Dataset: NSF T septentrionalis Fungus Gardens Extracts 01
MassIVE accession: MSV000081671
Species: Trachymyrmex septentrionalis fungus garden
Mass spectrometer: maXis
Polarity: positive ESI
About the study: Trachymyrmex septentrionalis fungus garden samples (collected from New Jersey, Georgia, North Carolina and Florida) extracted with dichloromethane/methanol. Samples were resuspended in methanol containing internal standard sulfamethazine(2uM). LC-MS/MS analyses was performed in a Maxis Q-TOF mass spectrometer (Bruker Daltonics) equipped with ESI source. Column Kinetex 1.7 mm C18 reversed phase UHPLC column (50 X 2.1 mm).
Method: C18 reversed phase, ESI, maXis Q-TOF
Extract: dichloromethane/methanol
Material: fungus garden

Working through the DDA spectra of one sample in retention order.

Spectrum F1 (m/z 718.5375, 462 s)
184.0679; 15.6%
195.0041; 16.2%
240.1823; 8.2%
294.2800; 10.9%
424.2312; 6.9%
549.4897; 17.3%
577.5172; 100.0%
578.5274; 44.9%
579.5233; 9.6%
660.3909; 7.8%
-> Ion formula C39H77NO8P+; adduct and structure open. Class: Glycerophospholipids.
Annotated peaks: 195.0041 C5H8O6P+; 294.2800 C19H36NO+; 577.5172 C37H69O4+ (C2H8NO4P lost); 578.5274 C33H73NO4P+ (C6H4O4 lost)

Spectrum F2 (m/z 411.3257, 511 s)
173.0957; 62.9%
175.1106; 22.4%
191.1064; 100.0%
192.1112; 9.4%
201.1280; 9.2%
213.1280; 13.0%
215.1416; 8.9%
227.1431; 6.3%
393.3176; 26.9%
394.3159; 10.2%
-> Ion C28H43O2+, likely [M+H]+ of C28H42O2; structure open. Class: Steroids and steroid derivatives.
Structure candidates, most likely first: C=C(CCC(C)C1CCC2C3=C(CCC21C)C1(C)CCC(O)CC1=CC3=O)C(C)C as [M+H]+ (in silico) (18%); Ergosterol peroxide, CC(C)C(C)C=CC(C)C1CCC2C1(C)CCC1C23C=CC2(CC(O)CCC12C)OO3 as [M+H-H2O]+ (13%); none of these (69%)
Annotated peaks: 173.0957 C12H13O+; 175.1106 C12H15O+; 191.1064 C12H15O2+; 201.1280 C14H17O+; 213.1280 C15H17O+ (C13H26O lost); 227.1431 C16H19O+ (C12H24O lost)

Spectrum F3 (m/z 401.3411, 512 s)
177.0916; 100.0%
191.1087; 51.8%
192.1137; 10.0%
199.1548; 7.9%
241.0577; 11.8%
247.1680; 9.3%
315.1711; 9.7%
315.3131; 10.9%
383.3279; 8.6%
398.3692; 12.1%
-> Ion formula C27H45O2+; adduct and structure open.
Structure candidates for C27H44O2 [M+H]+, most likely first: 2-methyl-6-phytyl-1,4-benzoquinone, CC(=CCC1=CC(=O)C=C(C)C1=O)CCCC(C)CCCC(C)CCCC(C)C (17%); CC(=CCC1=C(C)C(=O)C=CC1=O)CCCC(C)CCCC(C)CCCC(C)C (10%); CC(=CCC1=CC(=O)C(C)=CC1=O)CCCC(C)CCCC(C)CCCC(C)C (7%); 6-phytyltoluquinone, CC(=CCC1=C(C)C(=O)C(=O)C=C1)CCCC(C)CCCC(C)CCCC(C)C (5%); 5-phytyltoluquinone, CC(=CCC1=CC(=O)C(=O)C(C)=C1)CCCC(C)CCCC(C)CCCC(C)C (3%); none of these (58%)
Annotated peaks: 177.0916 C11H13O2+; 247.1680 C16H23O2+ (C11H22 lost)

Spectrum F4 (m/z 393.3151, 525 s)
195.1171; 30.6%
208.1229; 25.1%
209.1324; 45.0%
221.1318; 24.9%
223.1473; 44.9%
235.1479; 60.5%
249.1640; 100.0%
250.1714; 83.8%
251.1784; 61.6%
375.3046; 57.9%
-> Best ion formula, uncertain: C28H41O+.
Annotated peaks: 195.1171 C15H15+ (C13H26O lost); 209.1324 C16H17+ (C12H24O lost); 221.1318 C17H17+ (C11H24O lost); 223.1473 C17H19+ (C11H22O lost); 235.1479 C18H19+ (C10H22O lost); 249.1640 C19H21+ (C9H20O lost); 250.1714 C19H22+•; 251.1784 C19H23+ (C9H18O lost); 375.3046 C28H39+ (H2O lost)

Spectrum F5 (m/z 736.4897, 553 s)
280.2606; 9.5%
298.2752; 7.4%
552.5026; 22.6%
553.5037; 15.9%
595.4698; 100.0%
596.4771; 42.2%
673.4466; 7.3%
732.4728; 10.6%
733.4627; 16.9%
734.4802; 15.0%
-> phosphatidylethanolamine; PE 36:6; C41H70NO8P; [M+H]+.
Annotated peaks: 298.2752 C18H36NO2+

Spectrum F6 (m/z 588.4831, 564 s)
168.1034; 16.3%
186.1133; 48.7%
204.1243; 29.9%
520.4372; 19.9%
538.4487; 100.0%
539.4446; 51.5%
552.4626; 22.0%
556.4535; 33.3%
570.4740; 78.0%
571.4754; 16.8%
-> Ion C33H66NO7+, likely [M+H]+ of C33H65NO7; structure open.
Annotated peaks: 186.1133 C9H16NO3+; 520.4372 C32H58NO4+ (CH8O3 lost); 538.4487 C32H60NO5+ (CH6O2 lost); 552.4626 C33H62NO5+ (2 H2O lost); 570.4740 C33H64NO6+ (H2O lost)

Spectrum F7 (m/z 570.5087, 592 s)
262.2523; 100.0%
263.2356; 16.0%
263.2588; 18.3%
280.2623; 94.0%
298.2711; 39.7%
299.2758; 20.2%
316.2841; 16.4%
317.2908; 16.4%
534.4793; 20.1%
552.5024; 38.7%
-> Ion formula C34H68NO5+; adduct and structure open.
Annotated peaks: 262.2523 C18H32N+; 263.2356 C18H31O+; 280.2623 C18H34NO+; 316.2841 C18H38NO3+

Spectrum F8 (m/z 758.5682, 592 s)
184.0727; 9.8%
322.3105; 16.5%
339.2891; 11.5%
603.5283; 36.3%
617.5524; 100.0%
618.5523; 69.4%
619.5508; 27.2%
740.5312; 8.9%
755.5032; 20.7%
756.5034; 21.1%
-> Ion formula C42H81NO8P+; adduct and structure open. Class: Glycerophospholipids.
Annotated peaks: 184.0727 C5H15NO4P+; 322.3105 C21H40NO+; 339.2891 C21H39O3+; 617.5524 C40H73O4+ (C2H8NO4P lost)

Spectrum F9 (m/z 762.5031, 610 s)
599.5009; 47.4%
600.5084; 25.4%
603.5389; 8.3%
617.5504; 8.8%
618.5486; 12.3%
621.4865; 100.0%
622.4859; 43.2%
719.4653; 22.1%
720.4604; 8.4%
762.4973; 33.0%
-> Ion formula C41H74NNaO8P+; adduct and structure open. Class: Glycerophospholipids.
Annotated peaks: 617.5504 C40H73O4+ (CHNNaO4P lost); 762.4973 C41H74NNaO8P+ precursor

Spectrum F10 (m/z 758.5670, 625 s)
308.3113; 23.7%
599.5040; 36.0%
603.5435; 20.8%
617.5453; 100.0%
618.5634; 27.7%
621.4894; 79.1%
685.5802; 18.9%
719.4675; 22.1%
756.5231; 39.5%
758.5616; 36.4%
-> phosphatidylethanolamine; PE 37:2; C42H80NO8P; [M+H]+.
Annotated peaks: 599.5040 C39H67O4+ (C3H14NO4P lost); 621.4894 C41H65O4+ (CH16NO4P lost); 758.5616 C42H81NO8P+ precursor

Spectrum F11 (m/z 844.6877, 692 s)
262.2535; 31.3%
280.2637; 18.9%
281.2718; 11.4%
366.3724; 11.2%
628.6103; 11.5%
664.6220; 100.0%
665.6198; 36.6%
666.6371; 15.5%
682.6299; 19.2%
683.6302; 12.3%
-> Ion C48H94NO10+, likely [M+H]+ of C48H93NO10; structure open.
Annotated peaks: 262.2535 C18H32N+; 280.2637 C18H34NO+; 366.3724 C24H48NO+; 664.6220 C42H82NO4+ (C6H12O6 lost); 665.6198 C46H81O2+ (C2H13NO8 lost); 666.6371 C42H84NO4+ (C6H10O6 lost); 683.6302 C46H83O3+ (C2H11NO7 lost)

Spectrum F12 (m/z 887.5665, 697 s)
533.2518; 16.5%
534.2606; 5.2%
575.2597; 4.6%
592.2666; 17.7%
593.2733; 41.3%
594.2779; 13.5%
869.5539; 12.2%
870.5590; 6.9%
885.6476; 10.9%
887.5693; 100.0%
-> Ion C55H75N4O6+, likely [M+H]+ of C55H74N4O6; structure open. Class: Tetrapyrroles and derivatives.
Annotated peaks: 534.2606 C30H36N3O6+; 592.2666 C37H38NO6+; 593.2733 C35H37N4O5+; 869.5539 C55H73N4O5+ (H2O lost); 887.5693 C55H75N4O6+ precursor

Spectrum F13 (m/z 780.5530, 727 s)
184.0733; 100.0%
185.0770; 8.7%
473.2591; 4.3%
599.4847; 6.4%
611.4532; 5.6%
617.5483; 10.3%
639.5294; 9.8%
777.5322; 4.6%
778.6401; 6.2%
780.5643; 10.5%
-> Ion formula C44H79NO8P+; adduct and structure open. Class: Glycerophospholipids.
Annotated peaks: 184.0733 C5H15NO4P+; 617.5483 C40H73O4+ (C4H6NO4P lost)
